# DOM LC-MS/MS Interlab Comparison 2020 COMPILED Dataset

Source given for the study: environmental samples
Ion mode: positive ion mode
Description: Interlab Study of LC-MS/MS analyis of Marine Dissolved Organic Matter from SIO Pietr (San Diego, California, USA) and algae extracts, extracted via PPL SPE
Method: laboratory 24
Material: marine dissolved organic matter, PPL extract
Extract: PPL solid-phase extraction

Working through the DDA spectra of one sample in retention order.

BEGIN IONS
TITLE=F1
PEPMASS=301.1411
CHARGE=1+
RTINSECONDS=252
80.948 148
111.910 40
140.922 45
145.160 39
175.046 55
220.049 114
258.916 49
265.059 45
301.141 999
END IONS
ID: Unknown.

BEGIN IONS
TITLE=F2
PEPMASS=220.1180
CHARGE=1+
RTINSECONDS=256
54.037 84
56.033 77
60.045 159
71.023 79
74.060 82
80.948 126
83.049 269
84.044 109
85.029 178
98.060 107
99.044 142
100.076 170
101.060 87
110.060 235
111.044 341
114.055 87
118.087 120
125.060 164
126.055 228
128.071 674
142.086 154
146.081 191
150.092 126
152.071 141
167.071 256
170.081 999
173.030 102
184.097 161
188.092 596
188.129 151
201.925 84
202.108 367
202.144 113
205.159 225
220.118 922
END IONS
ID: Ion C9H18NO5+, likely [M+H]+ of C9H17NO5; structure open. Class: Organooxygen compounds.
Assigned peaks: 60.045 = C2H6NO+; 74.060 = C3H8NO+; 83.049 = C5H7O+; 84.044 = C4H6NO+; 85.029 = C4H5O2+; 98.060 = C5H8NO+; 99.044 = C5H7O2+; 100.076 = C5H10NO+; 101.060 = C5H9O2+; 110.060 = C6H8NO+; 111.044 = C6H7O2+; 114.055 = C5H8NO2+; 118.087 = C5H12NO2+; 125.060 = C7H9O2+ (loss of C2H9NO3); 126.055 = C6H8NO2+ (loss of C3H10O3); 128.071 = C6H10NO2+ (loss of C3H8O3); 142.086 = C7H12NO2+ (loss of C2H6O3); 146.081 = C6H12NO3+ (loss of C3H6O2); 152.071 = C8H10NO2+ (loss of CH8O3); 167.071 = C9H11O3+ (loss of 2 H2O + NH3); 170.081 = C8H12NO3+ (loss of CH6O2); 184.097 = C9H14NO3+ (loss of 2 H2O); 188.092 = C8H14NO4+ (loss of CH4O); 202.108 = C9H16NO4+ (loss of H2O); 220.118 = C9H18NO5+ (precursor)

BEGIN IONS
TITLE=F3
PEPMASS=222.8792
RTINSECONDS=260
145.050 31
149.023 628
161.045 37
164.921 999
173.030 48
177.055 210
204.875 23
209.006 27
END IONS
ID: No confident match or formula.

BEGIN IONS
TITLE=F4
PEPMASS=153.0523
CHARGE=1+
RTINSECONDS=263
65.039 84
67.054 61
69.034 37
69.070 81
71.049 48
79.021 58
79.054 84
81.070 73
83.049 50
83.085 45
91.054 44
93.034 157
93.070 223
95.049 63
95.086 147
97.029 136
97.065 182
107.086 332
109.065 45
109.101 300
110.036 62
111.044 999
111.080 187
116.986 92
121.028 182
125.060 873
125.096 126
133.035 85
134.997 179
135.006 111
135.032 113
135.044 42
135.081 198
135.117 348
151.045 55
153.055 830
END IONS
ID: Composition C8H9O3+; not identified further.
Assigned peaks: 65.039 = C5H5+ (loss of C3H4O3); 67.054 = C5H7+ (loss of C3H2O3); 69.070 = C5H9+ (loss of C3O3); 71.049 = C4H7O+ (loss of C4H2O2); 79.054 = C6H7+ (loss of C2H2O3); 81.070 = C6H9+ (loss of C2O3); 83.049 = C5H7O+ (loss of C3H2O2); 91.054 = C7H7+ (loss of CH2O3); 93.034 = C6H5O+ (loss of C2H4O2); 95.049 = C6H7O+ (loss of C2H2O2); 97.029 = C5H5O2+ (loss of C3H4O); 97.065 = C6H9O+ (loss of C2O2); 109.065 = C7H9O+ (loss of CO2); 111.044 = C6H7O2+ (loss of C2H2O); 121.028 = C7H5O2+ (loss of CH4O); 125.060 = C7H9O2+ (loss of CO); 135.044 = C8H7O2+ (loss of H2O); 153.055 = C8H9O3+ (precursor)

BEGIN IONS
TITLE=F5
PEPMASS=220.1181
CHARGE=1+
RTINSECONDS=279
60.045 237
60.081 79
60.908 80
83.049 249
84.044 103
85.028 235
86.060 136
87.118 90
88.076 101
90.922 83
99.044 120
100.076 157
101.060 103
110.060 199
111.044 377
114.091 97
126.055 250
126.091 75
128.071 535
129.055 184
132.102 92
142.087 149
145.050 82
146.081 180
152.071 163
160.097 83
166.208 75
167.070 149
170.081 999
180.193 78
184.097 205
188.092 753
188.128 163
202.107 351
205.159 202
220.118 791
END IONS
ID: Ion C9H18NO5+, likely [M+H]+ of C9H17NO5; structure open. Class: Organooxygen compounds.
Assigned peaks: 60.045 = C2H6NO+; 60.081 = C3H10N+; 83.049 = C5H7O+; 84.044 = C4H6NO+; 85.028 = C4H5O2+; 86.060 = C4H8NO+; 87.118 = C6H15+; 88.076 = C4H10NO+; 99.044 = C5H7O2+; 100.076 = C5H10NO+; 101.060 = C5H9O2+; 110.060 = C6H8NO+; 111.044 = C6H7O2+; 114.091 = C6H12NO+; 126.055 = C6H8NO2+ (loss of C3H10O3); 126.091 = C7H12NO+ (loss of C2H6O4); 128.071 = C6H10NO2+ (loss of C3H8O3); 129.055 = C6H9O3+ (loss of C3H9NO2); 132.102 = C6H14NO2+ (loss of C3H4O3); 142.087 = C7H12NO2+ (loss of C2H6O3); 145.050 = C6H9O4+ (loss of C3H9NO); 146.081 = C6H12NO3+ (loss of C3H6O2); 152.071 = C8H10NO2+ (loss of CH8O3); 160.097 = C7H14NO3+ (loss of C2H4O2); 167.070 = C9H11O3+ (loss of 2 H2O + NH3); 170.081 = C8H12NO3+ (loss of CH6O2); 184.097 = C9H14NO3+ (loss of 2 H2O); 188.092 = C8H14NO4+ (loss of CH4O); 202.107 = C9H16NO4+ (loss of H2O); 220.118 = C9H18NO5+ (precursor)

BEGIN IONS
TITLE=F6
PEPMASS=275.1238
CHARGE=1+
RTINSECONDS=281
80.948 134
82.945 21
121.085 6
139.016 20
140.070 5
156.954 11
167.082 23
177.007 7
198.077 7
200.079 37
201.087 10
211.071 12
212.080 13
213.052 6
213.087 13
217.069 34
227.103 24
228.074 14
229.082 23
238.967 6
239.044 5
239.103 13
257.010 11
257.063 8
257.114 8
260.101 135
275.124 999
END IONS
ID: Ion C11H19N2O6+, likely [M+H]+ of C11H18N2O6; structure open. Class: Carboxylic acids and derivatives.
Possible structures for C11H18N2O6 [M+H]+ (probability): Palythine-serine, COC1=C(NC(CO)C(=O)O)CC(O)(CO)CC1=N (30%); COC1=C(NCO)CC(O)(CO)CC1=NCC(=O)O (in silico) (3%); other (67%)
Assigned peaks: 167.082 = C8H11N2O2+; 198.077 = C9H12NO4+ (loss of C2H7NO2); 200.079 = C8H12N2O4+•; 201.087 = C8H13N2O4+ (loss of C3H6O2); 211.071 = C9H11N2O4+ (loss of C2H8O2); 213.052 = C8H9N2O5+ (loss of C3H10O); 213.087 = C9H13N2O4+ (loss of C2H6O2); 227.103 = C10H15N2O4+ (loss of CH4O2); 228.074 = C9H12N2O5+•; 229.082 = C9H13N2O5+ (loss of C2H6O); 239.103 = C11H15N2O4+ (loss of 2 H2O); 257.114 = C11H17N2O5+ (loss of H2O); 260.101 = C10H16N2O6+•; 275.124 = C11H19N2O6+ (precursor)

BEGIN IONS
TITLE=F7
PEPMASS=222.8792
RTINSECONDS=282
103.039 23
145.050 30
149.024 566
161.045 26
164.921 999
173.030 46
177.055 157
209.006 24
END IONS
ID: No confident match or formula.

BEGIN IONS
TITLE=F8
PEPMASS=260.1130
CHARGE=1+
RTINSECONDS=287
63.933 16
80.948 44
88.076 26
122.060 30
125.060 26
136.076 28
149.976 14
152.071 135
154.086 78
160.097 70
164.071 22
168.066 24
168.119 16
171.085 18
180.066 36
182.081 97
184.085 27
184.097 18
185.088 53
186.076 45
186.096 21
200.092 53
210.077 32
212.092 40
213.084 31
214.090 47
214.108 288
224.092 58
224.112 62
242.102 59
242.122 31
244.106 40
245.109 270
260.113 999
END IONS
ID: Ion C11H18NO6+, likely [M+H]+ of C11H17NO6; structure open.
Assigned peaks: 88.076 = C4H10NO+; 122.060 = C7H8NO+; 125.060 = C7H9O2+; 136.076 = C8H10NO+; 152.071 = C8H10NO2+; 154.086 = C8H12NO2+; 160.097 = C7H14NO3+; 164.071 = C9H10NO2+ (loss of C2H8O4); 168.066 = C8H10NO3+ (loss of C3H8O3); 180.066 = C9H10NO3+ (loss of C2H8O3); 182.081 = C9H12NO3+ (loss of C2H6O3); 184.097 = C9H14NO3+ (loss of C2H4O3); 186.076 = C8H12NO4+ (loss of C3H6O2); 200.092 = C9H14NO4+ (loss of C2H4O2); 212.092 = C10H14NO4+ (loss of CH4O2); 214.108 = C10H16NO4+ (loss of CH2O2); 224.092 = C11H14NO4+ (loss of 2 H2O); 242.102 = C11H16NO5+ (loss of H2O); 260.113 = C11H18NO6+ (precursor)

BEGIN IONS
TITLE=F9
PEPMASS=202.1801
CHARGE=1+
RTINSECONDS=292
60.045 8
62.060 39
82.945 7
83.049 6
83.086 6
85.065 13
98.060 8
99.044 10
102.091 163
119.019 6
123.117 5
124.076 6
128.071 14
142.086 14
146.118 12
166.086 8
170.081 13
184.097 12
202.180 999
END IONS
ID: Level 3: C11H23NO2 | [M+H]+ | 4-Hydroxy-1-(2-hydroxyethyl)-2,2,6,6-tetramethylpiperidine or isomer | CC1(C)CC(O)CC(C)(C)N1CCO.
Assigned peaks: 62.060 = C2H8NO+; 83.086 = C6H11+; 85.065 = C5H9O+; 102.091 = C5H12NO+; 123.117 = C9H15+ (loss of C2H9NO2); 146.118 = C7H16NO2+ (loss of C4H8); 202.180 = C11H24NO2+ (precursor)

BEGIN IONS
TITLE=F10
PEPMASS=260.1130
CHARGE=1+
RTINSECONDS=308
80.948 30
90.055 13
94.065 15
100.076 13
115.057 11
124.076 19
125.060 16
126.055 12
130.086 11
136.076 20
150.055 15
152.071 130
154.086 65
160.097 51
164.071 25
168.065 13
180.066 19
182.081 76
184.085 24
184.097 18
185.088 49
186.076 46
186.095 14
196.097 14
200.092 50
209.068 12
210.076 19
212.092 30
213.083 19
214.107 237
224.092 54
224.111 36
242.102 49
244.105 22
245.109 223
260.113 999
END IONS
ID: Ion C11H18NO6+, likely [M+H]+ of C11H17NO6; structure open.
Assigned peaks: 90.055 = C3H8NO2+; 94.065 = C6H8N+; 100.076 = C5H10NO+; 124.076 = C7H10NO+; 125.060 = C7H9O2+; 126.055 = C6H8NO2+; 130.086 = C6H12NO2+; 136.076 = C8H10NO+; 150.055 = C8H8NO2+; 152.071 = C8H10NO2+; 154.086 = C8H12NO2+; 160.097 = C7H14NO3+; 164.071 = C9H10NO2+ (loss of C2H8O4); 168.065 = C8H10NO3+ (loss of C3H8O3); 180.066 = C9H10NO3+ (loss of C2H8O3); 182.081 = C9H12NO3+ (loss of C2H6O3); 184.097 = C9H14NO3+ (loss of C2H4O3); 186.076 = C8H12NO4+ (loss of C3H6O2); 196.097 = C10H14NO3+ (loss of CH2O2 + H2O); 200.092 = C9H14NO4+ (loss of C2H4O2); 210.076 = C10H12NO4+ (loss of CH6O2); 212.092 = C10H14NO4+ (loss of CH4O2); 214.107 = C10H16NO4+ (loss of CH2O2); 224.092 = C11H14NO4+ (loss of 2 H2O); 242.102 = C11H16NO5+ (loss of H2O); 260.113 = C11H18NO6+ (precursor)

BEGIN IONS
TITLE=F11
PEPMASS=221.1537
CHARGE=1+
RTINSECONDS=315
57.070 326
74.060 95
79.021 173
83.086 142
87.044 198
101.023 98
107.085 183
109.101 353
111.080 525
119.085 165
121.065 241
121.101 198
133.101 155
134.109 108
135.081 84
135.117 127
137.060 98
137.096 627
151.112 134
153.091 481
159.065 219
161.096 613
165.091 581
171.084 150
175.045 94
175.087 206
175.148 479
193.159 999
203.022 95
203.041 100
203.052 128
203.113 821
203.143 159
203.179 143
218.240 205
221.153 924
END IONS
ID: Composition C14H21O2+; not identified further.
Assigned peaks: 57.070 = C4H9+; 83.086 = C6H11+; 87.044 = C4H7O2+; 107.085 = C8H11+; 109.101 = C8H13+; 111.080 = C7H11O+; 119.085 = C9H11+; 121.065 = C8H9O+; 121.101 = C9H13+; 133.101 = C10H13+ (loss of C4H8O2); 134.109 = C10H14+•; 135.081 = C9H11O+ (loss of C5H10O); 135.117 = C10H15+ (loss of C4H6O2); 137.060 = C8H9O2+ (loss of C6H12); 137.096 = C9H13O+ (loss of C5H8O); 151.112 = C10H15O+ (loss of C4H6O); 153.091 = C9H13O2+ (loss of C5H8); 161.096 = C11H13O+ (loss of C3H8O); 165.091 = C10H13O2+ (loss of C4H8); 175.148 = C13H19+ (loss of CH2O2); 193.159 = C13H21O+ (loss of CO); 203.143 = C14H19O+ (loss of H2O); 221.153 = C14H21O2+ (precursor)

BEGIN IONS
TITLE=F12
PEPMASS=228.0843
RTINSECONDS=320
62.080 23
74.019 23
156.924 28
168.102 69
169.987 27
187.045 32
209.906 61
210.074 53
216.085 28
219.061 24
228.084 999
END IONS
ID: Not annotated.

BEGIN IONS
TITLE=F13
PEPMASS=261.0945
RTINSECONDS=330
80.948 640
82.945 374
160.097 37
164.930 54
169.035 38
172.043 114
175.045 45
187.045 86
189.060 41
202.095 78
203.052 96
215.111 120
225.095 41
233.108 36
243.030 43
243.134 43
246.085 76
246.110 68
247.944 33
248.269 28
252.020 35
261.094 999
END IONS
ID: Unknown.

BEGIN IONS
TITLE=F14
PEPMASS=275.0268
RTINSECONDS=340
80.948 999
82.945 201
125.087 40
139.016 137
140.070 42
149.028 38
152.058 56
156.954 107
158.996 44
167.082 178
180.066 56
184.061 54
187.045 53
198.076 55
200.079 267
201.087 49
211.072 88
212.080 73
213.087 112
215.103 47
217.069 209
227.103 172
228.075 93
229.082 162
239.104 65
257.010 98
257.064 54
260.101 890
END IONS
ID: Unknown.

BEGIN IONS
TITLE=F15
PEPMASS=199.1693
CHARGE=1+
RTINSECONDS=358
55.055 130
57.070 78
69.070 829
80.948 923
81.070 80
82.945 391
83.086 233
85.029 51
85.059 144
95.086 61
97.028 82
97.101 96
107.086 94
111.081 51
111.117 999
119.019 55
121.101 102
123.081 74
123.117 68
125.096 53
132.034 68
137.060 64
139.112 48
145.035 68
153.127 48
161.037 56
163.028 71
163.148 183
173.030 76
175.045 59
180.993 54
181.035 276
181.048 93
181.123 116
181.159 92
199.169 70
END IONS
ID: Composition C12H23O2+; not identified further.
Assigned peaks: 55.055 = C4H7+; 57.070 = C4H9+; 69.070 = C5H9+; 81.070 = C6H9+; 83.086 = C6H11+; 85.029 = C4H5O2+; 95.086 = C7H11+; 97.101 = C7H13+; 107.086 = C8H11+ (loss of C4H12O2); 111.081 = C7H11O+ (loss of C5H12O); 111.117 = C8H15+ (loss of C4H8O2); 121.101 = C9H13+ (loss of C3H10O2); 123.117 = C9H15+ (loss of C3H8O2); 125.096 = C8H13O+ (loss of C4H10O); 139.112 = C9H15O+ (loss of C3H8O); 153.127 = C10H17O+ (loss of C2H6O); 163.148 = C12H19+ (loss of 2 H2O); 181.159 = C12H21O+ (loss of H2O); 199.169 = C12H23O2+ (precursor)

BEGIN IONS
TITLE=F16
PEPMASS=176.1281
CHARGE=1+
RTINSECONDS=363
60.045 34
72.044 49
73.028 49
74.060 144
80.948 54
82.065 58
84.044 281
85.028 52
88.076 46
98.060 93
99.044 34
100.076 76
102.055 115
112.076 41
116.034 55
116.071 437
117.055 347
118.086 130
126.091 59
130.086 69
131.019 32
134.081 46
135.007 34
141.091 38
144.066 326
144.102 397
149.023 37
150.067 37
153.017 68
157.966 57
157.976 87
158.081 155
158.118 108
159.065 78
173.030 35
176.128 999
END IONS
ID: Composition C8H18NO3+; not identified further.
Assigned peaks: 60.045 = C2H6NO+; 72.044 = C3H6NO+; 73.028 = C3H5O2+; 74.060 = C3H8NO+; 82.065 = C5H8N+ (loss of C3H10O3); 84.044 = C4H6NO+ (loss of C4H12O2); 85.028 = C4H5O2+ (loss of C4H13NO); 88.076 = C4H10NO+ (loss of C4H8O2); 98.060 = C5H8NO+ (loss of C3H10O2); 99.044 = C5H7O2+ (loss of C3H11NO); 100.076 = C5H10NO+ (loss of C3H8O2); 102.055 = C4H8NO2+ (loss of C4H10O); 112.076 = C6H10NO+ (loss of C2H8O2); 116.071 = C5H10NO2+ (loss of C3H8O); 117.055 = C5H9O3+ (loss of C3H9N); 118.086 = C5H12NO2+ (loss of C3H6O); 126.091 = C7H12NO+ (loss of CH6O2); 130.086 = C6H12NO2+ (loss of C2H6O); 134.081 = C5H12NO3+ (loss of C3H6); 141.091 = C8H13O2+ (loss of H2O + NH3); 144.102 = C7H14NO2+ (loss of CH4O); 158.118 = C8H16NO2+ (loss of H2O); 176.128 = C8H18NO3+ (precursor)

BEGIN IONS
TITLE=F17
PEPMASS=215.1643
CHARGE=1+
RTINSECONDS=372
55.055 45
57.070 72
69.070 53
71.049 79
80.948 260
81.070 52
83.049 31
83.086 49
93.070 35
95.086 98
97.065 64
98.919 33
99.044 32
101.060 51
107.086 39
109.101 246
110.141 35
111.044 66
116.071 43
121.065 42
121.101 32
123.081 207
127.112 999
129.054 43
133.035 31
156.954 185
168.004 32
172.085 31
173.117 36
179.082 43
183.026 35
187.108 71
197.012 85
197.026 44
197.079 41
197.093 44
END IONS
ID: Ion C12H23O3+, likely [M+H]+ of C12H22O3; structure open.
Assigned peaks: 55.055 = C4H7+; 57.070 = C4H9+; 69.070 = C5H9+; 71.049 = C4H7O+; 81.070 = C6H9+; 83.086 = C6H11+; 95.086 = C7H11+; 97.065 = C6H9O+; 101.060 = C5H9O2+; 109.101 = C8H13+; 111.044 = C6H7O2+; 127.112 = C8H15O+ (loss of C4H8O2); 129.054 = C6H9O3+ (loss of C6H14)

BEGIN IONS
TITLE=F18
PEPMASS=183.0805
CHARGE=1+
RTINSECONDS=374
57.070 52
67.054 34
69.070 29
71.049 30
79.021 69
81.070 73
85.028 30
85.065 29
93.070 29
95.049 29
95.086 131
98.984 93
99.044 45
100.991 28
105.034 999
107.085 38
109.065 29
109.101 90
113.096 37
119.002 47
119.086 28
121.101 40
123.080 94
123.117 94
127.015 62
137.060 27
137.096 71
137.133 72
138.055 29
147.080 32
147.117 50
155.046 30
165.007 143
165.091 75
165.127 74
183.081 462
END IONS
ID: Ion C13H11O+, likely [M+H]+ of C13H10O; structure open.
Possible structures for C13H10O [M+H]+ (probability): Benzophenone, O=C(c1ccccc1)c1ccccc1 (36%); other (64%)
Assigned peaks: 105.034 = C7H5O+ (loss of C6H6); 183.081 = C13H11O+ (precursor)
